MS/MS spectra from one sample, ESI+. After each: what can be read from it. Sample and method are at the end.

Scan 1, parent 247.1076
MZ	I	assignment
156.0809	1000	C11H10N+ (loss of C2H5NO3)
188.0706	645	C11H10NO2+ (loss of C2H5NO)
230.0811	312	C13H12NO3+ (loss of NH3)
174.0914	267	C11H12NO+ (loss of C2H3NO2)
146.0601	264	C9H8NO+ (loss of C4H7NO2)
60.0812	248	C3H10N+ (loss of C10H5NO3)
86.0966	166
144.0806	126	C10H10N+ (loss of C3H5NO3)
184.0759	112	C12H10NO+ (loss of CH5NO2)
229.0978	110	C13H13N2O2+ (loss of H2O)
170.0598	103	C11H8NO+ (loss of C2H7NO2)
202.0861	80	C12H12NO2+ (loss of CH3NO)
160.0755	66	C10H10NO+ (loss of C3H5NO2)
168.0811	63	C12H10N+ (loss of CH5NO3)
Call: Likely formula C13H14N2O3 ([M+H]+, ion C13H15N2O3+). Confidence 0.94. It comes off at 1.4 min.
Chance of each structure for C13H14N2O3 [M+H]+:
  O=C(O)C1Cc2c([nH]c3ccccc23)C(CO)N1: 43%
  2-amino-5-(1H-indol-3-yl)-4-oxopentanoic acid, NC(CC(=O)Cc1c[nH]c2ccccc12)C(=O)O: 4%
  something else: 53%

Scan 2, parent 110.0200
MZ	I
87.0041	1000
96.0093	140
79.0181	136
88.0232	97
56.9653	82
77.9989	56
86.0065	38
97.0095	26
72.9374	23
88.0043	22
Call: No confident match or formula. It comes off at 1.4 min.

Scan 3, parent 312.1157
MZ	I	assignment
312.1158	1000	C17H18N3OS+ precursor
269.0740	278	C15H13N2OS+ (loss of C2H5N)
226.0322	218	C13H8NOS+ (loss of C4H10N2)
243.0585	74	C13H11N2OS+ (loss of C4H7N)
70.0654	65	C4H8N+
295.0891	35	C17H15N2OS+ (loss of NH3)
237.1021	27	C15H13N2O+ (loss of C2H5NS)
236.0944	25
270.0771	25
227.0356	18
208.1001	8
198.0370	6
244.0624	6
Call: Likely formula C17H17N3OS ([M+H]+, ion C17H18N3OS+). Likely class: Benzothiazepines. Confidence 1.00. It comes off at 1.5 min.
Chance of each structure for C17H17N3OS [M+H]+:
  6-piperazin-1-ylbenzo[b][1,4]benzothiazepin-2-ol, Oc1ccc2c(c1)Sc1ccccc1C(N1CCNCC1)=N2: 59%
  6-piperazin-1-ylbenzo[b][1,4]benzothiazepin-9-ol, Oc1ccc2c(c1)Sc1ccccc1N=C2N1CCNCC1: 5%
  something else: 36%

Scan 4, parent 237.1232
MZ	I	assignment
166.0864	1000	C9H12NO2+ (loss of C3H5NO)
106.0651	787	C7H8N+ (loss of C5H9NO3)
192.0655	781	C10H10NO3+ (loss of C2H7N)
120.0808	751	C8H10N+ (loss of C4H7NO3)
135.0442	253	C8H7O2+ (loss of C4H10N2O)
84.0808	160	C5H10N+ (loss of C7H7NO3)
213.9220	158
86.0965	132	C5H12N+ (loss of C7H5NO3)
107.0492	95	C7H7O+ (loss of C5H10N2O2)
108.0447	92	C6H6NO+ (loss of C6H11NO2)
72.0812	80	C4H10N+ (loss of C8H7NO3)
132.0446	76	C8H6NO+ (loss of C4H11NO2)
237.1251	74	C12H17N2O3+ precursor
191.1179	65	C11H15N2O+ (loss of CH2O2)
Call: Ion formula C12H17N2O3+; adduct and structure open. Likely class: Carboxylic acids and derivatives. Confidence 0.99. It comes off at 1.5 min.

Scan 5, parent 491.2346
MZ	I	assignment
243.1339	1000	C11H19N2O4+
203.1025	763	C8H15N2O4+
231.0981	672	C9H15N2O5+
86.0966	297	C5H12N+
132.1021	293	C6H14NO2+
197.1290	257	C10H17N2O2+
84.0444	251	C4H6NO+
74.0602	237	C3H8NO+
168.0658	233	C8H10NO3+
360.1378	166
140.0705	143	C7H10NO2+
261.1451	141	C11H21N2O5+
185.0923	115	C8H13N2O3+
72.0812	115	C4H10N+
Call: Likely formula C20H34N4O10 ([M+H]+, ion C20H35N4O10+). Likely class: Polypeptides. Confidence 0.98. It comes off at 1.5 min.
Chance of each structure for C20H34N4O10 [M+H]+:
  CC(C)CC(NC(=O)C(CCC(=O)O)NC(=O)C(CCC(=O)O)NC(=O)C(N)C(C)O)C(=O)O (in silico): 9%
  CCC(C)C(NC(=O)C(CCC(=O)O)NC(=O)C(CCC(=O)O)NC(=O)C(N)C(C)O)C(=O)O (in silico): 3%
  something else: 88%

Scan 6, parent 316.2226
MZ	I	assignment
86.0965	1000	C5H12N+
116.0706	679	C5H10NO2+
173.1285	436	C8H17N2O2+ (loss of C7H13NO2)
199.1805	312	C11H23N2O+ (loss of C4H7NO3)
287.9977	152
70.0654	134	C4H8N+
227.1754	109	C12H23N2O2+ (loss of C3H7NO2)
105.0698	100	C8H9+
203.1389	84	C9H19N2O3+ (loss of C6H11NO)
201.1232	65	C9H17N2O3+ (loss of C6H13NO)
72.0811	63	C4H10N+
149.0602	55	C9H9O2+ (loss of C6H21N3O2)
84.0807	54	C5H10N+
262.0189	42
Call: Likely formula C15H29N3O4 ([M+H]+, ion C15H30N3O4+). Confidence 0.98. It comes off at 1.6 min.

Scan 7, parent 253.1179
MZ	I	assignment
162.0551	1000	C9H8NO2+ (loss of C3H9NO2)
208.0603	424	C10H10NO4+ (loss of C2H7N)
86.0965	267	C5H12N+ (loss of C7H5NO4)
190.0496	258	C10H8NO3+ (loss of C2H9NO)
175.1231	234	C11H15N2+ (loss of CH2O4)
84.0810	198	C5H10N+ (loss of C7H7NO4)
206.1169	178
189.1022	133	C11H13N2O+ (loss of CH2O2 + H2O)
72.0810	130	C4H10N+ (loss of C8H7NO4)
70.0655	127	C4H8N+ (loss of C8H9NO4)
120.0806	112	C8H10N+ (loss of C4H7NO4)
146.0967	99	C10H12N+ (loss of C2H5NO4)
57.0703	97	C4H9+ (loss of C8H8N2O4)
129.1022	63	C6H13N2O+ (loss of C6H4O3)
Call: Ion formula C12H17N2O4+; adduct and structure open. Confidence 0.99. It comes off at 1.6 min.

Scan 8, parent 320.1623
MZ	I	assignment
175.0896	1000	C7H15N2OS+ (loss of C6H11NO3)
104.0529	920	C4H10NS+
72.0811	619	C4H10N+
84.0810	557	C5H10N+
130.0685	513	C6H12NS+ (loss of C7H14N2O4)
86.0965	497	C5H12N+
189.1238	497	C8H17N2O3+ (loss of C5H9NOS)
203.0854	484	C8H15N2O2S+ (loss of C5H11NO2)
70.0654	421	C4H8N+
188.0706	316
252.0241	289
118.0863	285	C5H12NO2+
110.0713	264	C5H8N3+
56.0499	259	C3H6N+
Call: Likely formula C13H25N3O4S ([M+H]+, ion C13H26N3O4S+). Confidence 0.98. It comes off at 1.6 min.
Chance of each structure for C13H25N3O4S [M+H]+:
  Met-Ala-Val, CSCCC(N)C(=O)NC(C)C(=O)NC(C(=O)O)C(C)C: 44%
  something else: 56%

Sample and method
Species: Homo sapiens
MS platform: Q Exactive
Study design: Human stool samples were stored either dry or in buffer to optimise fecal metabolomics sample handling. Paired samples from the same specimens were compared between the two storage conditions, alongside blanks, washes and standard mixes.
This injection: treatment: stored in buffer; material: stool; method: C18 RP UHPLC positive, Q Exactive
Dataset: Neurogerm Core buffer-stored samples.
Keywords: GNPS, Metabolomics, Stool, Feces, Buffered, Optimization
